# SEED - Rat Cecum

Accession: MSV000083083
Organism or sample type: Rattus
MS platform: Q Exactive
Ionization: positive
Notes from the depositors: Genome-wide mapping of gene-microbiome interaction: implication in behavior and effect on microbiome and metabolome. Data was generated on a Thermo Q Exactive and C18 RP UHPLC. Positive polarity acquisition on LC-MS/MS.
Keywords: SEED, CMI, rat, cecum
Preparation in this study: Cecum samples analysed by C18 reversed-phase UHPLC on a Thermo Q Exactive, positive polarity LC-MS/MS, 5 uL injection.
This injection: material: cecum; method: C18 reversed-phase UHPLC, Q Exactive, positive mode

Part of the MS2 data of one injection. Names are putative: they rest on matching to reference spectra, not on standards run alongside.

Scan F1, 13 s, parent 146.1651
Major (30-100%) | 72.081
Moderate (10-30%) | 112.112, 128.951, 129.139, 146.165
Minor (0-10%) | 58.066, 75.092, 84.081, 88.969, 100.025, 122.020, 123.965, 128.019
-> Neutral formula C7H19N3 ([M+H]+); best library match spermidine, SMILES NCCCCNCCCN. Class: Organic nitrogen compounds > Organonitrogen compounds.
Fragment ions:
146.165 C7H20N3+ (precursor)
129.139 C7H17N2+ (loss of NH3)
75.092 C3H11N2+ (loss of C4H9N)
72.081 C4H10N+ (piece *CCCCN)
58.066 C3H8N+ (loss of C4H12N2)

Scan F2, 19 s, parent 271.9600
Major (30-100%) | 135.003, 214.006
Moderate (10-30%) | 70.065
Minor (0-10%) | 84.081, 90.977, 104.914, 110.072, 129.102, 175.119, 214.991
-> No annotation.

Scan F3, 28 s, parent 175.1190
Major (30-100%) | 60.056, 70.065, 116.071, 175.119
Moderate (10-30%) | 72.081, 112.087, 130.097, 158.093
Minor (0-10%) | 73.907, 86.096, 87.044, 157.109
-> C6H14N4O2, seen as [M+H]+. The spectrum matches Arginine, N=C(N)NCCCC(N)C(=O)O (MSI level 2). Class: Organic acids and derivatives / Carboxylic acids and derivatives.
Fragment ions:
175.119 C6H15N4O2+ (precursor)
158.093 C6H12N3O2+ (loss of NH3)
157.109 C6H13N4O+ (loss of H2O)
130.097 C5H12N3O+ (loss of CH3NO)
116.071 C5H10NO2+ (piece *CCCC(N)C(=O)O)
112.087 C5H10N3+ (loss of CH5NO2)
72.081 C4H10N+
70.065 C4H8N+

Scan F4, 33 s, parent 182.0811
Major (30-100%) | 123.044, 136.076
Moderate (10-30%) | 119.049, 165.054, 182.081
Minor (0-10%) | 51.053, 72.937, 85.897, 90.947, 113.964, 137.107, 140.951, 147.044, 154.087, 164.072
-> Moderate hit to Tyrosine, NC(Cc1ccc(O)cc1)C(=O)O; C9H11NO3 as [M+H]+. The formula is firmer than the structure. Belongs to Organic acids and derivatives > Carboxylic acids and derivatives.
Fragment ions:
182.081 C9H12NO3+ (precursor)
165.054 C9H9O3+ (loss of NH3)
147.044 C9H7O2+ (loss of H2O + NH3)
136.076 C8H10NO+ (loss of CH2O2)
123.044 C7H7O2+ (loss of C2H5NO)
119.049 C8H7O+ (loss of CH5NO2)

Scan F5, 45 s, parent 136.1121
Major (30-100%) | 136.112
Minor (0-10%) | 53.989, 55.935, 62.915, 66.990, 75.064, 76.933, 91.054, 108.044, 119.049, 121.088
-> Composition C9H14N+; not identified further.
Fragment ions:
136.112 C9H14N+ (precursor)
121.088 C8H11N+•
91.054 C7H7+ (loss of C2H7N)

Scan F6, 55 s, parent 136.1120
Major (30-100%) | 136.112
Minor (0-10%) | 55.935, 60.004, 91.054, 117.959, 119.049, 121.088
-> Composition C9H14N+; not identified further.
Fragment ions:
136.112 C9H14N+ (precursor)
121.088 C8H11N+•
91.054 C7H7+ (loss of C2H7N)

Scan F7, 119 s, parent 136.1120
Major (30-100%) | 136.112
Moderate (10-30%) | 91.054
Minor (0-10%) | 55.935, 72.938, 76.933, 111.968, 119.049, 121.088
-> Composition C9H14N+; not identified further.
Fragment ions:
136.112 C9H14N+ (precursor)
121.088 C8H11N+•
91.054 C7H7+ (loss of C2H7N)

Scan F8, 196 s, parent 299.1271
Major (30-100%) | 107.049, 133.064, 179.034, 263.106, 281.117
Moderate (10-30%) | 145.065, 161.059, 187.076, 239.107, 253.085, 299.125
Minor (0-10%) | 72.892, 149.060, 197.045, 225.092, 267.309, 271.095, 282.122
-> Level 3: C18H18O4 | [M+H]+ | Enterolactone or isomer | c1(O)cccc(CC2COC(=O)C2Cc2cccc(O)c2)c1. Belongs to Lignans, neolignans and related compounds > Furanoid lignans.
Fragment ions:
299.125 C18H19O4+ (precursor)
281.117 C18H17O3+ (loss of H2O)
263.106 C18H15O2+ (loss of 2 H2O)
239.107 C16H15O2+ (loss of C2H4O2)
187.076 C12H11O2+
161.059 C10H9O2+
149.060 C9H9O2+
145.065 C10H9O+
133.064 C9H9O+
107.049 C7H7O+

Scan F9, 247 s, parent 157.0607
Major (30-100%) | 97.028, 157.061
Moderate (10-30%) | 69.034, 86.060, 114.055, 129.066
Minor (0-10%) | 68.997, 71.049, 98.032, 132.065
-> Composition C6H9N2O3+; not identified further. Likely class: Diazines. Possibly formed in the source.
Fragment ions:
157.061 C6H9N2O3+ (precursor)
129.066 C5H9N2O2+ (loss of CO)
114.055 C5H8NO2+ (loss of HNCO)
97.028 C5H5O2+ (loss of CH4N2O)
86.060 C4H8NO+ (loss of C2HNO2)
69.034 C4H5O+ (loss of C2H4N2O2)
68.997 C3HO2+ (loss of C3H8N2O)

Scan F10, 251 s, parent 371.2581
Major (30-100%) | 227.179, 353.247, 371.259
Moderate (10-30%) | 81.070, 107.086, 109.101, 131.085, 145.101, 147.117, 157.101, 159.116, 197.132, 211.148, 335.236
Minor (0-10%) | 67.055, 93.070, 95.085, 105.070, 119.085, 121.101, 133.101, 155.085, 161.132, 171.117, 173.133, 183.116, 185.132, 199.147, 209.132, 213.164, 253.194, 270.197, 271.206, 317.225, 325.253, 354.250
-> Composition C24H35O3+; not identified further. Likely class: Steroids and steroid derivatives.
Fragment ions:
371.259 C24H35O3+ (precursor)
353.247 C24H33O2+ (loss of H2O)
335.236 C24H31O+ (loss of 2 H2O)
325.253 C23H33O+ (loss of CH2O2)
271.206 C19H27O+
253.194 C19H25+
227.179 C17H23+
213.164 C16H21+
211.148 C16H19+
209.132 C16H17+
199.147 C15H19+
197.132 C15H17+
185.132 C14H17+
183.116 C14H15+
173.133 C13H17+
171.117 C13H15+
161.132 C12H17+
159.116 C12H15+
157.101 C12H13+
155.085 C12H11+
147.117 C11H15+
145.101 C11H13+
133.101 C10H13+
131.085 C10H11+
121.101 C9H13+
119.085 C9H11+
109.101 C8H13+
107.086 C8H11+
105.070 C8H9+
95.085 C7H11+
93.070 C7H9+
81.070 C6H9+
67.055 C5H7+

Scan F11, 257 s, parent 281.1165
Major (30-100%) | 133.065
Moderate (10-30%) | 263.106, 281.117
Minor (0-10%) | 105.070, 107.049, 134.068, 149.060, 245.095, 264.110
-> Composition C18H17O3+; not identified further. Likely class: Furanoid lignans.
Fragment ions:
281.117 C18H17O3+ (precursor)
263.106 C18H15O2+ (loss of H2O)
245.095 C18H13O+ (loss of 2 H2O)
149.060 C9H9O2+
133.065 C9H9O+
107.049 C7H7O+

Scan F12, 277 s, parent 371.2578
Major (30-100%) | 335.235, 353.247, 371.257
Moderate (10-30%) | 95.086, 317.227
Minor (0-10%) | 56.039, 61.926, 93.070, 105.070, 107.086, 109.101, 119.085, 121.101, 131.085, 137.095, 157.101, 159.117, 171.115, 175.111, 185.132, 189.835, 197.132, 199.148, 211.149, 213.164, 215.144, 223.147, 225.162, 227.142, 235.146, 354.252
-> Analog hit: 12-Ketolithocholic acid | CC(CCC(=O)O)C1CCC2C3CCC4CC(O)CCC4(C)C3CC(=O)C12C | [M+H-H2O]+ | delta -2.0157 | -H2. That gives C24H35O3+. The formula is firmer than the structure.
Fragment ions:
371.257 C24H35O3+ (precursor)
353.247 C24H33O2+ (loss of H2O)
335.235 C24H31O+ (loss of 2 H2O)
317.227 C24H29+ (loss of 3 H2O)
223.147 C17H19+
213.164 C16H21+
211.149 C16H19+
199.148 C15H19+
197.132 C15H17+
185.132 C14H17+
159.117 C12H15+
157.101 C12H13+
131.085 C10H11+
121.101 C9H13+
119.085 C9H11+
109.101 C8H13+
107.086 C8H11+
105.070 C8H9+
95.086 C7H11+
93.070 C7H9+

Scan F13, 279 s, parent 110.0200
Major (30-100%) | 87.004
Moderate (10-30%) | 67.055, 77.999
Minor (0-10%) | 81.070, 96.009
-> Not annotated.

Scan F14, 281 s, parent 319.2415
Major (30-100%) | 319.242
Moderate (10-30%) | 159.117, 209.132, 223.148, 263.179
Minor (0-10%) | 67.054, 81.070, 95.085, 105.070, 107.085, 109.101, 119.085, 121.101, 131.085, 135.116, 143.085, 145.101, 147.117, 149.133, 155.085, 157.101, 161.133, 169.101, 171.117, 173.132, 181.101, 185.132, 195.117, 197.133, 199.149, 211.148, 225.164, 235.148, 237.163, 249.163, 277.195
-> Composition C24H31+; not identified further. This ion alone may not settle the call.
Fragment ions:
319.242 C24H31+ (precursor)
277.195 C21H25+ (loss of C3H6)
263.179 C20H23+ (loss of C4H8)
249.163 C19H21+ (loss of C5H10)
237.163 C18H21+ (loss of C6H10)
235.148 C18H19+ (loss of C6H12)
225.164 C17H21+ (loss of C7H10)
223.148 C17H19+ (loss of C7H12)
211.148 C16H19+
209.132 C16H17+
199.149 C15H19+
197.133 C15H17+
195.117 C15H15+
185.132 C14H17+
181.101 C14H13+
173.132 C13H17+
171.117 C13H15+
169.101 C13H13+
161.133 C12H17+
159.117 C12H15+
157.101 C12H13+
155.085 C12H11+
149.133 C11H17+
147.117 C11H15+
145.101 C11H13+
143.085 C11H11+
135.116 C10H15+
131.085 C10H11+
121.101 C9H13+
119.085 C9H11+
109.101 C8H13+
107.085 C8H11+
105.070 C8H9+
95.085 C7H11+
81.070 C6H9+
67.054 C5H7+

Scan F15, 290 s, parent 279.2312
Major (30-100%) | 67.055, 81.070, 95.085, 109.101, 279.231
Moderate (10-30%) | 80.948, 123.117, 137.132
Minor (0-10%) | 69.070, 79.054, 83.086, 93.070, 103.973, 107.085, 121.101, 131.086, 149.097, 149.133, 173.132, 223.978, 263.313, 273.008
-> Composition C18H31O2+; not identified further. Likely class: Fatty Acyls.
Fragment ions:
279.231 C18H31O2+ (precursor)
149.133 C11H17+
137.132 C10H17+
131.086 C10H11+
123.117 C9H15+
121.101 C9H13+
109.101 C8H13+
107.085 C8H11+
95.085 C7H11+
93.070 C7H9+
83.086 C6H11+
81.070 C6H9+
79.054 C6H7+
69.070 C5H9+
67.055 C5H7+

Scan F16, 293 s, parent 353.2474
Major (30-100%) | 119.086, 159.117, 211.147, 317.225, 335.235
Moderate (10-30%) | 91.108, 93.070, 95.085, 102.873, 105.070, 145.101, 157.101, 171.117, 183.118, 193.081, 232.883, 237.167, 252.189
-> Composition C24H33O2+; not identified further. Likely class: Steroids and steroid derivatives. Possibly formed in the source.
Fragment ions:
335.235 C24H31O+ (loss of H2O)
317.225 C24H29+ (loss of 2 H2O)
211.147 C16H19+
183.118 C14H15+
171.117 C13H15+
159.117 C12H15+
157.101 C12H13+
145.101 C11H13+
119.086 C9H11+
105.070 C8H9+
95.085 C7H11+
93.070 C7H9+

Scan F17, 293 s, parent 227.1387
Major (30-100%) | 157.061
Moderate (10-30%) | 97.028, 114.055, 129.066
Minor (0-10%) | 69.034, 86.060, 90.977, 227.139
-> Ion C11H19N2O3+, likely [M+H]+ of C11H18N2O3; structure open. Likely class: Azolidines.
Fragment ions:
227.139 C11H19N2O3+ (precursor)
157.061 C6H9N2O3+ (loss of C5H10)
129.066 C5H9N2O2+ (loss of C6H10O)
114.055 C5H8NO2+
97.028 C5H5O2+
86.060 C4H8NO+
Possible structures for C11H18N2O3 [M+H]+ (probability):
pentobarbital, CCCC(C)C1(CC)C(=O)NC(=O)NC1=O: 0.30
5-ethyl-5-pentan-3-yl-1,3-diazinane-2,4,6-trione, CCC(CC)C1(CC)C(=O)NC(=O)NC1=O: 0.07
Amobarbital, CCC1(CCC(C)C)C(=O)N=C(O)NC1=O: 0.04
5-ethyl-5-(2-methylbutan-2-yl)-1,3-diazinane-2,4,6-trione, CCC(C)(C)C1(CC)C(=O)NC(=O)NC1=O: 0.03
other: 0.56

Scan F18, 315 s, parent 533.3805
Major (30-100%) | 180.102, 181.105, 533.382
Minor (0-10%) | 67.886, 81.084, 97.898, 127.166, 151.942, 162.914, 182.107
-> No confident match or formula.
